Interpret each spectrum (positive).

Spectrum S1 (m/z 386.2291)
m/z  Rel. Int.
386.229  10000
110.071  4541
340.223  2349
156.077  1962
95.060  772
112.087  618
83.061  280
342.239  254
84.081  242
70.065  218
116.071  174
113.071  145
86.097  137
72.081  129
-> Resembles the [M+H]+ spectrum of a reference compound (CCCCCC(C)NC(Cc1cnc[nH]1)C(=O)O, m/z 254.1863); the precursor differs by +C5H8O4. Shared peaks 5, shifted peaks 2. That gives C18H31N3O6 ([M+H]+). The formula is firmer than the structure. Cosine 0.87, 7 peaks. RT = 1.6 min.
Peak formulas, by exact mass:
  83.061: C4H7N2+
  95.060: C5H7N2+
  110.071: C5H8N3+
  112.087: C5H10N3+
  156.077: C6H10N3O2+
  340.223: C17H30N3O4+ (loss of CH2O2)
  342.239: C17H32N3O4+ (loss of CO2)
  386.229: C18H32N3O6+ (precursor)

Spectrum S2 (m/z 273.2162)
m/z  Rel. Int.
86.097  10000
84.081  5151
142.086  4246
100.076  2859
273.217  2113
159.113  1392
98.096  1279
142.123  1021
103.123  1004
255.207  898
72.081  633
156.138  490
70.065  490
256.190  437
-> Ion C14H29N2O3+, likely [M+H]+ of C14H28N2O3; structure open. RT = 1.2 min.
Peak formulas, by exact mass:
  70.065: C4H8N+
  72.081: C4H10N+
  84.081: C5H10N+ (loss of C9H19NO3)
  86.097: C5H12N+ (loss of C9H17NO3)
  98.096: C6H12N+ (loss of C8H17NO3)
  100.076: C5H10NO+ (loss of C9H19NO2)
  103.123: C5H15N2+ (loss of C9H14O3)
  142.086: C7H12NO2+ (loss of C7H17NO)
  142.123: C8H16NO+ (loss of C6H13NO2)
  156.138: C9H18NO+ (loss of C5H11NO2)
  159.113: C7H15N2O2+ (loss of C7H14O)
  255.207: C14H27N2O2+ (loss of H2O)
  256.190: C14H26NO3+ (loss of NH3)
  273.217: C14H29N2O3+ (precursor)

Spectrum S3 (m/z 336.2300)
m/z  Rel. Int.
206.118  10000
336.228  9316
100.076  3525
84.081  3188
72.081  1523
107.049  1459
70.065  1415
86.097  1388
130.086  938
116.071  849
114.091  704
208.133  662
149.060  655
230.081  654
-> Ion C18H30N3O3+, likely [M+H]+ of C18H29N3O3; structure open. RT = 1.4 min.
Peak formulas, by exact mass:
  70.065: C4H8N+
  72.081: C4H10N+
  84.081: C5H10N+
  86.097: C5H12N+
  100.076: C5H10NO+
  107.049: C7H7O+
  114.091: C6H12NO+
  116.071: C5H10NO2+
  130.086: C6H12NO2+
  149.060: C9H9O2+ (loss of C9H21N3O)
  206.118: C12H16NO2+ (loss of C6H14N2O)
  208.133: C12H18NO2+ (loss of C6H12N2O)
  336.228: C18H30N3O3+ (precursor)
Possible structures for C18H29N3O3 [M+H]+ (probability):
  CC(=O)NCCCCNCCCNC(=O)CCc1ccc(O)cc1 (in silico) (0.20)
  CC(=O)NCCCNCCCCNC(=O)CCc1ccc(O)cc1 (in silico) (0.03)
  other (0.77)

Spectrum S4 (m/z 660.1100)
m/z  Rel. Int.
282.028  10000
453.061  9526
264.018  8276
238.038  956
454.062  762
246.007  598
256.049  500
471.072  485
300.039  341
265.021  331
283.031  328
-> Unassigned. RT = 0.8 min

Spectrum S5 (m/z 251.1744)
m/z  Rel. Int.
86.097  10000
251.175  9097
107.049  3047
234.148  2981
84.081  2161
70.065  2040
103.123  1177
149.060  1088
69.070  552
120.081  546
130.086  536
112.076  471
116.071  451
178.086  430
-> Ion C14H23N2O2+, likely [M+H]+ of C14H22N2O2; structure open. RT = 1.1 min.
Peak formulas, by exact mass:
  69.070: C5H9+ (loss of C9H14N2O2)
  70.065: C4H8N+ (loss of C10H15NO2)
  84.081: C5H10N+ (loss of C9H13NO2)
  86.097: C5H12N+ (loss of C9H11NO2)
  103.123: C5H15N2+ (loss of C9H8O2)
  107.049: C7H7O+ (loss of C7H16N2O)
  112.076: C6H10NO+ (loss of C8H13NO)
  116.071: C5H10NO2+ (loss of C9H13N)
  120.081: C8H10N+ (loss of C6H13NO2)
  130.086: C6H12NO2+ (loss of C8H11N)
  149.060: C9H9O2+ (loss of C5H14N2)
  178.086: C10H12NO2+ (loss of C4H11N)
  234.148: C14H20NO2+ (loss of NH3)
  251.175: C14H23N2O2+ (precursor)
Possible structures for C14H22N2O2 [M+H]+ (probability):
  NCCCCCNC(=O)CCc1ccc(O)cc1 (in silico) (0.22)
  other (0.78)

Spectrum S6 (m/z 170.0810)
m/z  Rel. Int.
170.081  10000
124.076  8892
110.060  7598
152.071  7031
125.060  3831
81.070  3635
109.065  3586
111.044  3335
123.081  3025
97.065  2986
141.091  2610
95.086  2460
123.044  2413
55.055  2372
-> Ion C8H12NO3+, likely [M+H]+ of C8H11NO3; structure open. RT = 0.9 min.
Peak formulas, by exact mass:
  55.055: C4H7+ (loss of C4H5NO3)
  81.070: C6H9+ (loss of C2H3NO3)
  95.086: C7H11+ (loss of CHNO3)
  97.065: C6H9O+ (loss of C2H3NO2)
  109.065: C7H9O+ (loss of CH3NO2)
  110.060: C6H8NO+ (loss of C2H4O2)
  111.044: C6H7O2+ (loss of C2H5NO)
  123.044: C7H7O2+ (loss of CH5NO)
  124.076: C7H10NO+ (loss of CH2O2)
  125.060: C7H9O2+ (loss of CH3NO)
  152.071: C8H10NO2+ (loss of H2O)
  170.081: C8H12NO3+ (precursor)
Possible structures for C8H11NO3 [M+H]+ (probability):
  2,2-dimethyl-3-oxa-7-azabicyclo[4.2.0]octane-4,8-dione, CC1(C)OC(=O)CC2NC(=O)C21 (0.05)
  3-(4-methyl-5-oxo-1,2-dihydropyrrol-3-yl)propanoic acid, CC1=C(CCC(=O)O)CNC1=O (0.03)
  3-(3-methyl-5-oxo-1,2-dihydropyrrol-4-yl)propanoic acid, CC1=C(CCC(=O)O)C(=O)NC1 (0.03)
  other (0.89)

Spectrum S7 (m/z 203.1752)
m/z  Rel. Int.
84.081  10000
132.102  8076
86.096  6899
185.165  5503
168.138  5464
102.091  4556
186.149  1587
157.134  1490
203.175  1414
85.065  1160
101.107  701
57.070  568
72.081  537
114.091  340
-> Composition C10H23N2O2+; not identified further. RT = 0.6 min.
Peak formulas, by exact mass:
  57.070: C4H9+ (loss of C6H14N2O2)
  72.081: C4H10N+ (loss of C6H13NO2)
  84.081: C5H10N+ (loss of C5H13NO2)
  85.065: C5H9O+ (loss of C5H14N2O)
  86.096: C5H12N+ (loss of C5H11NO2)
  101.107: C5H13N2+ (loss of C5H10O2)
  102.091: C5H12NO+ (loss of C5H11NO)
  132.102: C6H14NO2+ (loss of C4H9N)
  157.134: C8H17N2O+ (loss of C2H6O)
  168.138: C10H18NO+ (loss of H2O + NH3)
  185.165: C10H21N2O+ (loss of H2O)
  186.149: C10H20NO2+ (loss of NH3)
  203.175: C10H23N2O2+ (precursor)

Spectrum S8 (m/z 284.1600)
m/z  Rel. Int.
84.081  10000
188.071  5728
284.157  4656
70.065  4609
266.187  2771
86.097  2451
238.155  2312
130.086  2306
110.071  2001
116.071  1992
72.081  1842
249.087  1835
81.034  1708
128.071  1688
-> Tentative composition C13H22N3O4+. RT = 0.6 min.
Peak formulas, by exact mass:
  70.065: C4H8N+
  72.081: C4H10N+
  81.034: C5H5O+
  84.081: C5H10N+
  86.097: C5H12N+ (loss of C8H10N2O4)
  110.071: C5H8N3+ (loss of C8H14O4)
  116.071: C5H10NO2+ (loss of C8H12N2O2)
  128.071: C6H10NO2+ (loss of C7H12N2O2)
  130.086: C6H12NO2+ (loss of C7H10N2O2)
  188.071: C11H10NO2+ (loss of C2H12N2O2)
  238.155: C12H20N3O2+ (loss of CH2O2)
  284.157: C13H22N3O4+ (precursor)

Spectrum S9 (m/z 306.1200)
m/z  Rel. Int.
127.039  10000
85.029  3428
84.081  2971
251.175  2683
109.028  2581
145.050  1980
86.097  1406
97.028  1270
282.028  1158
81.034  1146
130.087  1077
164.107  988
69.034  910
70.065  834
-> Composition C12H20NO8+; not identified further. RT = 0.7 min.
Peak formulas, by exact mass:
  69.034: C4H5O+
  81.034: C5H5O+
  85.029: C4H5O2+
  97.028: C5H5O2+
  109.028: C6H5O2+ (loss of C6H15NO6)
  127.039: C6H7O3+ (loss of C6H13NO5)
  145.050: C6H9O4+ (loss of C6H11NO4)
  164.107: C10H14NO+ (loss of C2H6O7)

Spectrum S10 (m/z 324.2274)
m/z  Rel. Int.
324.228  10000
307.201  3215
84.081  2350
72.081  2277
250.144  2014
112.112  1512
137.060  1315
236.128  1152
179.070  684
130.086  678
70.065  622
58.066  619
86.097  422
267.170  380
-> Ion C17H30N3O3+, likely [M+H]+ of C17H29N3O3; structure open. RT = 0.6 min.
Peak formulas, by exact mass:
  58.066: C3H8N+
  70.065: C4H8N+
  72.081: C4H10N+
  84.081: C5H10N+
  86.097: C5H12N+
  112.112: C7H14N+
  130.086: C6H12NO2+ (loss of C11H18N2O)
  137.060: C8H9O2+ (loss of C9H21N3O)
  179.070: C10H11O3+ (loss of C7H19N3)
  236.128: C13H18NO3+ (loss of C4H12N2)
  250.144: C14H20NO3+ (loss of C3H10N2)
  267.170: C14H23N2O3+ (loss of C3H7N)
  307.201: C17H27N2O3+ (loss of NH3)
  324.228: C17H30N3O3+ (precursor)
Possible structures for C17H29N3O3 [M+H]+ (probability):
  COc1cc(CCC(=O)NCCCCNCCCN)ccc1O (in silico) (0.08)
  COc1cc(CCC(=O)NCCCNCCCCN)ccc1O (in silico) (0.06)
  COc1ccc(CCC(=O)NCCCNCCCCN)cc1O (in silico) (0.03)
  other (0.83)

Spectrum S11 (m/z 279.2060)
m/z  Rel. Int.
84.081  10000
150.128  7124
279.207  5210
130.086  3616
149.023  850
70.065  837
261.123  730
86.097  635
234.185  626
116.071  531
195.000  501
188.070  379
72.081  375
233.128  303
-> Composition C16H27N2O2+; not identified further. Likely class: Carboxylic acids and derivatives. RT = 1.1 min.
Peak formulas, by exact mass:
  70.065: C4H8N+
  84.081: C5H10N+ (loss of C11H17NO2)
  86.097: C5H12N+ (loss of C11H15NO2)
  116.071: C5H10NO2+ (loss of C11H17N)
  130.086: C6H12NO2+ (loss of C10H15N)
  150.128: C10H16N+ (loss of C6H11NO2)
  234.185: C15H24NO+ (loss of CH3NO)
  279.207: C16H27N2O2+ (precursor)

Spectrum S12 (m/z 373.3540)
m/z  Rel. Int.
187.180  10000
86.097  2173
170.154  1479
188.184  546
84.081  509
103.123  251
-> Composition C20H45N4O2+; not identified further. RT = 1.0 min.
Peak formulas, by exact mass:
  84.081: C5H10N+
  86.097: C5H12N+
  170.154: C10H20NO+
  187.180: C10H23N2O+ (loss of C10H22N2O)

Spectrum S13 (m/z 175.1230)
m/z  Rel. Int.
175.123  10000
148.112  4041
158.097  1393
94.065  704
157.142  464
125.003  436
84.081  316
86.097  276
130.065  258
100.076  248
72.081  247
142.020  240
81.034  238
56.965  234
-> Composition C11H15N2+; not identified further. May be an in-source fragment. RT = 0.8 min.
Peak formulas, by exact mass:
  72.081: C4H10N+ (loss of C7H5N)
  84.081: C5H10N+ (loss of C6H5N)
  86.097: C5H12N+ (loss of C6H3N)
  94.065: C6H8N+ (loss of C5H7N)
  130.065: C9H8N+ (loss of C2H7N)
  148.112: C10H14N+ (loss of HCN)
  158.097: C11H12N+ (loss of NH3)
  175.123: C11H15N2+ (precursor)

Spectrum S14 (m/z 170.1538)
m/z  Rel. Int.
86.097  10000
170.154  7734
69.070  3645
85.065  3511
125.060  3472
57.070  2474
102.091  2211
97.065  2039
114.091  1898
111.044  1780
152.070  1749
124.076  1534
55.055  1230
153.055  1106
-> Composition C10H20NO+; not identified further. RT = 1.0 min.
Peak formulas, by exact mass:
  55.055: C4H7+ (loss of C6H13NO)
  57.070: C4H9+ (loss of C6H11NO)
  69.070: C5H9+ (loss of C5H11NO)
  85.065: C5H9O+ (loss of C5H11N)
  86.097: C5H12N+ (loss of C5H8O)
  97.065: C6H9O+ (loss of C4H11N)
  102.091: C5H12NO+ (loss of C5H8)
  114.091: C6H12NO+ (loss of C4H8)
  170.154: C10H20NO+ (precursor)

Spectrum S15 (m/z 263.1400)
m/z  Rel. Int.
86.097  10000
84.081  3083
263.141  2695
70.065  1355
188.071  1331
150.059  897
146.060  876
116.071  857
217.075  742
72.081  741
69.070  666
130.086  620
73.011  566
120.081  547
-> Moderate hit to H-Ile-Met-OH, CCC(C)C(N)C(=O)NC(CCSC)C(=O)O; C11H22N2O3S as [M+H]+. The formula is firmer than the structure. Ambiguous: Leu-met (CSCCC(NC(=O)C(N)CC(C)C)C(=O)O) fits too. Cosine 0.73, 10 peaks. RT = 1.0 min.
Peak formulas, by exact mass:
  69.070: C5H9+ (loss of C6H14N2O3S)
  70.065: C4H8N+ (loss of C7H15NO3S)
  72.081: C4H10N+ (loss of C7H13NO3S)
  84.081: C5H10N+ (loss of C6H13NO3S)
  86.097: C5H12N+ (loss of C6H11NO3S)
  116.071: C5H10NO2+ (loss of C6H13NOS)
  120.081: C8H10N+ (loss of C3H13NO3S)
  130.086: C6H12NO2+ (loss of C5H11NOS)
  150.059: C5H12NO2S+ (loss of C6H11NO)
  263.141: C11H23N2O3S+ (precursor)

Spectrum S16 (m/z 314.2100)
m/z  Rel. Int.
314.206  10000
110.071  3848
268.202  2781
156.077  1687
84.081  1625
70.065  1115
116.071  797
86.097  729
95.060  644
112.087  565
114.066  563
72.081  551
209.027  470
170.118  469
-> Composition C15H28N3O4+; not identified further. RT = 1.3 min.
Peak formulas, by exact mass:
  70.065: C4H8N+
  72.081: C4H10N+
  84.081: C5H10N+
  86.097: C5H12N+
  95.060: C5H7N2+
  110.071: C5H8N3+
  112.087: C5H10N3+
  114.066: C4H8N3O+
  116.071: C5H10NO2+ (loss of C10H18N2O2)
  156.077: C6H10N3O2+ (loss of C9H18O2)
  170.118: C9H16NO2+ (loss of C6H12N2O2)
  268.202: C14H26N3O2+ (loss of CH2O2)
  314.206: C15H28N3O4+ (precursor)

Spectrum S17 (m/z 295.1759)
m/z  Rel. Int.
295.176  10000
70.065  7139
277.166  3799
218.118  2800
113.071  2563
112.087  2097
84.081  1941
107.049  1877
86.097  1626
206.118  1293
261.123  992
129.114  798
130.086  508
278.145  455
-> Level 4: C14H22N4O3 | [M+H]+. RT = 0.9 min.
Peak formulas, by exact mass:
  70.065: C4H8N+
  84.081: C5H10N+
  86.097: C5H12N+
  107.049: C7H7O+ (loss of C7H16N4O2)
  112.087: C5H10N3+ (loss of C9H13NO3)
  113.071: C5H9N2O+ (loss of C9H14N2O2)
  129.114: C5H13N4+ (loss of C9H10O3)
  130.086: C6H12NO2+ (loss of C8H11N3O)
  206.118: C12H16NO2+ (loss of C2H7N3O)
  218.118: C13H16NO2+ (loss of CH7N3O)
  277.166: C14H21N4O2+ (loss of H2O)
  295.176: C14H23N4O3+ (precursor)

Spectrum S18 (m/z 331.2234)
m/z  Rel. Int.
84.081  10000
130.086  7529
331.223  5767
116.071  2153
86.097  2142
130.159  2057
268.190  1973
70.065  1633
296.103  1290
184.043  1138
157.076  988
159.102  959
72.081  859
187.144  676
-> Ion C16H31N2O5+, likely [M+H]+ of C16H30N2O5; structure open. RT = 1.4 min.
Peak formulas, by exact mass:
  70.065: C4H8N+
  72.081: C4H10N+
  84.081: C5H10N+
  86.097: C5H12N+
  116.071: C5H10NO2+
  130.086: C6H12NO2+
  130.159: C8H20N+
  157.076: C10H9N2+ (loss of C6H22O5)
  159.102: C8H15O3+ (loss of C8H16N2O2)
  187.144: C9H19N2O2+ (loss of C7H12O3)
  268.190: C15H26NO3+ (loss of CH5NO2)
  331.223: C16H31N2O5+ (precursor)

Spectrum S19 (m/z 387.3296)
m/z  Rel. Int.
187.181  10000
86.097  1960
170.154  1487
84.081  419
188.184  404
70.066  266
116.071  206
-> Not annotated. RT = 1.2 min

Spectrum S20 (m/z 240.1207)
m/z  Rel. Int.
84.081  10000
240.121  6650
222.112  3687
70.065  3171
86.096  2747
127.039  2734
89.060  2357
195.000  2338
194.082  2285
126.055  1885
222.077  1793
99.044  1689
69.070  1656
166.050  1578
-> Composition C10H19NNaO4+; not identified further. This ion alone may not settle the call. RT = 1.3 min.
Peak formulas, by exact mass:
  69.070: C5H9+ (loss of C5H10NNaO4)
  70.065: C4H8N+ (loss of C6H11NaO4)
  84.081: C5H10N+ (loss of C5H9NaO4)
  86.096: C5H12N+ (loss of C5H7NaO4)
  89.060: C4H9O2+ (loss of C6H10NNaO2)
  99.044: C5H7O2+ (loss of C5H12NNaO2)
  126.055: C6H8NO2+ (loss of C4H11NaO2)
  127.039: C6H7O3+ (loss of C4H12NNaO)
  240.121: C10H19NNaO4+ (precursor)

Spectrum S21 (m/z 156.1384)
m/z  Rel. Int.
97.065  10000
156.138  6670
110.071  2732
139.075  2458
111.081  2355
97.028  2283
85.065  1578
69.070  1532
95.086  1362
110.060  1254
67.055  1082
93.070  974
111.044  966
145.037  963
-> Composition C9H18NO+; not identified further. RT = 0.7 min.
Peak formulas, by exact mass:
  67.055: C5H7+ (loss of C4H11NO)
  69.070: C5H9+ (loss of C4H9NO)
  85.065: C5H9O+ (loss of C4H9N)
  93.070: C7H9+ (loss of C2H9NO)
  95.086: C7H11+ (loss of C2H7NO)
  97.065: C6H9O+ (loss of C3H9N)
  111.081: C7H11O+ (loss of C2H7N)
  156.138: C9H18NO+ (precursor)

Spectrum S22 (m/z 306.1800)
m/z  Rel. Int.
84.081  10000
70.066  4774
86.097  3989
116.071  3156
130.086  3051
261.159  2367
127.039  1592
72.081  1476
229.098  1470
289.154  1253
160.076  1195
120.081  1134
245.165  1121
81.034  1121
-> Not annotated. RT = 1.5 min

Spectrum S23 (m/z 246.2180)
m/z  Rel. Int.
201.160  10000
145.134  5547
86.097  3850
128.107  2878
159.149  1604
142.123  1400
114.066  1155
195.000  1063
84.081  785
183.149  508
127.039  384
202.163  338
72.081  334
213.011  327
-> Composition C12H28N3O2+; not identified further. RT = 1.3 min.
Peak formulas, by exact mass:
  84.081: C5H10N+ (loss of C7H18N2O2)
  86.097: C5H12N+ (loss of C7H16N2O2)
  114.066: C4H8N3O+ (loss of C8H20O)
  128.107: C7H14NO+ (loss of C5H14N2O)
  142.123: C8H16NO+ (loss of C4H12N2O)
  145.134: C7H17N2O+ (loss of C5H11NO)
  159.149: C8H19N2O+ (loss of C4H9NO)
  183.149: C10H19N2O+ (loss of C2H9NO)
  201.160: C10H21N2O2+ (loss of C2H7N)

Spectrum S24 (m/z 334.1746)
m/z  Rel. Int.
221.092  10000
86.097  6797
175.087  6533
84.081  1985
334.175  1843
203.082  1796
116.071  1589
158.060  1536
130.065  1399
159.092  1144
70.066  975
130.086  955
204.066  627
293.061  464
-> Ion C17H24N3O4+, likely [M+H]+ of C17H23N3O4; structure open. RT = 0.9 min.
Peak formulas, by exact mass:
  70.066: C4H8N+
  84.081: C5H10N+
  86.097: C5H12N+
  116.071: C5H10NO2+
  130.065: C9H8N+
  130.086: C6H12NO2+
  158.060: C10H8NO+ (loss of C7H16N2O3)
  159.092: C10H11N2+ (loss of C7H13NO4)
  175.087: C10H11N2O+ (loss of C7H13NO3)
  203.082: C11H11N2O2+ (loss of C6H13NO2)
  204.066: C11H10NO3+ (loss of C6H14N2O)
  221.092: C11H13N2O3+ (loss of C6H11NO)
  334.175: C17H24N3O4+ (precursor)
Possible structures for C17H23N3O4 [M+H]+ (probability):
  CC(C)CC(N)C(=O)NC(CC1C(=O)Nc2ccccc21)C(=O)O (in silico) (0.11)
  other (0.89)

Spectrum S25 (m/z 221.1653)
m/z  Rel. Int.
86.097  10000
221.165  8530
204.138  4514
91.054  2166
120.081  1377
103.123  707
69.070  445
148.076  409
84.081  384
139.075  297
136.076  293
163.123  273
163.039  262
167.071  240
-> Ion C13H21N2O+, likely [M+H]+ of C13H20N2O; structure open. RT = 1.6 min.
Peak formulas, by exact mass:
  69.070: C5H9+ (loss of C8H12N2O)
  86.097: C5H12N+ (loss of C8H9NO)
  91.054: C7H7+ (loss of C6H14N2O)
  103.123: C5H15N2+ (loss of C8H6O)
  120.081: C8H10N+ (loss of C5H11NO)
  148.076: C9H10NO+ (loss of C4H11N)
  204.138: C13H18NO+ (loss of NH3)
  221.165: C13H21N2O+ (precursor)
Possible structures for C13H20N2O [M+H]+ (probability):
  N-(5-aminopentyl)-2-phenylacetamide, NCCCCCNC(=O)Cc1ccccc1 (in silico) (0.23)
  other (0.77)

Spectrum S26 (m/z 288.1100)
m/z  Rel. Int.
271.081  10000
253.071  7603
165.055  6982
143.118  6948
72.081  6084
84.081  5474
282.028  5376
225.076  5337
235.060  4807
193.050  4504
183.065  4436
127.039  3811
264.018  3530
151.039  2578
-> Composition C12H18NO7+; not identified further. RT = 0.9 min.
Peak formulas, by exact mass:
  127.039: C6H7O3+ (loss of C6H11NO4)
  151.039: C8H7O3+ (loss of C4H11NO4)
  165.055: C9H9O3+ (loss of C3H9NO4)
  183.065: C9H11O4+ (loss of C3H7NO3)
  193.050: C10H9O4+ (loss of C2H9NO3)
  225.076: C11H13O5+ (loss of CH5NO2)
  235.060: C12H11O5+ (loss of 2 H2O + NH3)
  253.071: C12H13O6+ (loss of H2O + NH3)
  271.081: C12H15O7+ (loss of NH3)

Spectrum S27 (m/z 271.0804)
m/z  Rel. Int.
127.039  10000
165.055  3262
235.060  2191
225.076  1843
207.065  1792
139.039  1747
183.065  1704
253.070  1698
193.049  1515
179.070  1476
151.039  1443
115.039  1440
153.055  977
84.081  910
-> Ion C12H15O7+, likely [M+H]+ of C12H14O7; structure open. RT = 0.8 min.
Peak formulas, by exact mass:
  115.039: C5H7O3+ (loss of C7H8O4)
  127.039: C6H7O3+ (loss of C6H8O4)
  139.039: C7H7O3+ (loss of C5H8O4)
  151.039: C8H7O3+ (loss of C4H8O4)
  153.055: C8H9O3+ (loss of C4H6O4)
  165.055: C9H9O3+ (loss of C3H6O4)
  179.070: C10H11O3+ (loss of C2H4O4)
  183.065: C9H11O4+ (loss of C3H4O3)
  193.049: C10H9O4+ (loss of C2H6O3)
  207.065: C11H11O4+ (loss of CH2O2 + H2O)
  225.076: C11H13O5+ (loss of CH2O2)
  235.060: C12H11O5+ (loss of 2 H2O)
  253.070: C12H13O6+ (loss of H2O)

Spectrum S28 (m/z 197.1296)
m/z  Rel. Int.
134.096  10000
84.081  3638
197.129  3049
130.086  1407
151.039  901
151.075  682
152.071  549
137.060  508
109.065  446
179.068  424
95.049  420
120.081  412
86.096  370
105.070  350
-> Ion C10H17N2O2+, likely [M+H]+ of C10H16N2O2; structure open. RT = 1.5 min.
Peak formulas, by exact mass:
  84.081: C5H10N+ (loss of C5H7NO2)
  95.049: C6H7O+ (loss of C4H10N2O)
  109.065: C7H9O+ (loss of C3H8N2O)
  120.081: C8H10N+ (loss of C2H7NO2)
  130.086: C6H12NO2+ (loss of C4H5N)
  134.096: C9H12N+ (loss of CH5NO2)
  137.060: C8H9O2+ (loss of C2H8N2)
  151.075: C9H11O2+ (loss of CH6N2)
  152.071: C8H10NO2+ (loss of C2H7N)
  197.129: C10H17N2O2+ (precursor)
Possible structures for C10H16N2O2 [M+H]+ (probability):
  alpha-Amino-1H-pyrrole-1-hexanoic acid, NC(CCCCn1cccc1)C(=O)O (0.43)
  Amyclenomycin, NC1C=CC(CCC(N)C(=O)O)C=C1 (0.04)
  other (0.53)

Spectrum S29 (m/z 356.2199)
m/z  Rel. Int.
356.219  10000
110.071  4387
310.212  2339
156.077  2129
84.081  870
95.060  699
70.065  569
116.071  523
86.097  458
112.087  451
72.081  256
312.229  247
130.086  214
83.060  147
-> Level 3: related to the [M+H]+ ion of C10:0 N-Acyl Histidine, CCCCCCCCCC(=O)NC(Cc1c[nH]cn1)C(=O)O, with +CH2O2 (+46.0055 Da). (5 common, 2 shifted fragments) So [M+H]+ of C17H29N3O5. The formula is firmer than the structure. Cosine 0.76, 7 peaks. RT = 1.7 min.
Peak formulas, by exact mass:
  83.060: C4H7N2+
  95.060: C5H7N2+
  110.071: C5H8N3+
  156.077: C6H10N3O2+
  310.212: C16H28N3O3+ (loss of CH2O2)
  356.219: C17H30N3O5+ (precursor)

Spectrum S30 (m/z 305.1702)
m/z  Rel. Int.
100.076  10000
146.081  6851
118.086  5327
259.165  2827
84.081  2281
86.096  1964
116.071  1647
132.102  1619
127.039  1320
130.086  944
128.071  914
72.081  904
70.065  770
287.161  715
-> Ion C13H25N2O6+, likely [M+H]+ of C13H24N2O6; structure open. Likely class: Carboxylic acids and derivatives. RT = 1.0 min.
Peak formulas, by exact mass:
  70.065: C4H8N+
  72.081: C4H10N+
  84.081: C5H10N+
  86.096: C5H12N+
  100.076: C5H10NO+
  116.071: C5H10NO2+ (loss of C8H15NO4)
  118.086: C5H12NO2+ (loss of C8H13NO4)
  127.039: C6H7O3+ (loss of C7H18N2O3)
  128.071: C6H10NO2+ (loss of C7H15NO4)
  130.086: C6H12NO2+ (loss of C7H13NO4)
  132.102: C6H14NO2+ (loss of C7H11NO4)
  146.081: C6H12NO3+ (loss of C7H13NO3)
  259.165: C12H23N2O4+ (loss of CH2O2)
  287.161: C13H23N2O5+ (loss of H2O)
Possible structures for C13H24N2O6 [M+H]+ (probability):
  CCC(C)C(NC(=O)C(NC(C)C(=O)O)C(C)O)C(=O)O (in silico) (0.05)
  CCC(C)C(NC(=O)C(C)NC(C(=O)O)C(C)O)C(=O)O (in silico) (0.05)
  other (0.90)

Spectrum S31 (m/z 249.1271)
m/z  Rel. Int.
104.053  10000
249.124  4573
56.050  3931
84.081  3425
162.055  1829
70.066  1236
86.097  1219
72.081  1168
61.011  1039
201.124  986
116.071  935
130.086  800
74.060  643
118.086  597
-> C10H20N2O3S, [M+H]+: met-val or an isomer (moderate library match). CSCCC(N)C(=O)NC(C(=O)O)C(C)C. RT = 0.8 min.
Peak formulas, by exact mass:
  56.050: C3H6N+ (loss of C7H15NO3S)
  61.011: C2H5S+ (loss of C8H16N2O3)
  70.066: C4H8N+ (loss of C6H13NO3S)
  72.081: C4H10N+ (loss of C6H11NO3S)
  74.060: C3H8NO+ (loss of C7H13NO2S)
  84.081: C5H10N+ (loss of C5H11NO3S)
  86.097: C5H12N+ (loss of C5H9NO3S)
  104.053: C4H10NS+ (loss of C6H11NO3)
  116.071: C5H10NO2+ (loss of C5H11NOS)
  118.086: C5H12NO2+ (loss of C5H9NOS)
  201.124: C9H17N2O3+ (loss of CH4S)
  249.124: C10H21N2O3S+ (precursor)

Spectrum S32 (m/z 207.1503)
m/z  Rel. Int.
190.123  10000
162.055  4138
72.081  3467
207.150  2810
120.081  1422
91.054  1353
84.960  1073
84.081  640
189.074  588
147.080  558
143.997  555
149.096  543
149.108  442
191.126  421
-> Ion C12H19N2O+, likely [M+H]+ of C12H18N2O; structure open. Likely class: Benzene and substituted derivatives. RT = 1.2 min.
Peak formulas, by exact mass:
  72.081: C4H10N+ (loss of C8H9NO)
  84.081: C5H10N+ (loss of C7H9NO)
  91.054: C7H7+ (loss of C5H12N2O)
  120.081: C8H10N+ (loss of C4H9NO)
  147.080: C10H11O+ (loss of C2H8N2)
  149.096: C10H13O+ (loss of C2H6N2)
  149.108: C9H13N2+ (loss of C3H6O)
  190.123: C12H16NO+ (loss of NH3)
  207.150: C12H19N2O+ (precursor)
Possible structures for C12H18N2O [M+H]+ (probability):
  N-(4-aminobutyl)-2-phenylacetamide, NCCCCNC(=O)Cc1ccccc1 (in silico) (0.21)
  other (0.79)

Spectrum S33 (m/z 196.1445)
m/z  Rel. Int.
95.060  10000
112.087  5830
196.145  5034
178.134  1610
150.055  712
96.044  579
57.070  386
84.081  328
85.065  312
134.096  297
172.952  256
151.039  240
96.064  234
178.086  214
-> Ion C10H18N3O+, likely [M+H]+ of C10H17N3O; structure open. RT = 0.7 min.
Peak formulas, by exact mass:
  95.060: C5H7N2+ (loss of C5H11NO)
  96.044: C5H6NO+ (loss of C5H12N2)
  112.087: C5H10N3+ (loss of C5H8O)
  178.134: C10H16N3+ (loss of H2O)
  196.145: C10H18N3O+ (precursor)

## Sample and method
Organism: Homo sapiens
Acquired on: Q Exactive
Study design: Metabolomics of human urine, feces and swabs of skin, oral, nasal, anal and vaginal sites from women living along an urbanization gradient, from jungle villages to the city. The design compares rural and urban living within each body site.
Sample metadata: material: feces; clinical group: healthy; method: C18 positive ESI, Q Exactive; extract: ethanol-water (9:1)
Study: Amerindians UrbanizationGradient
Repository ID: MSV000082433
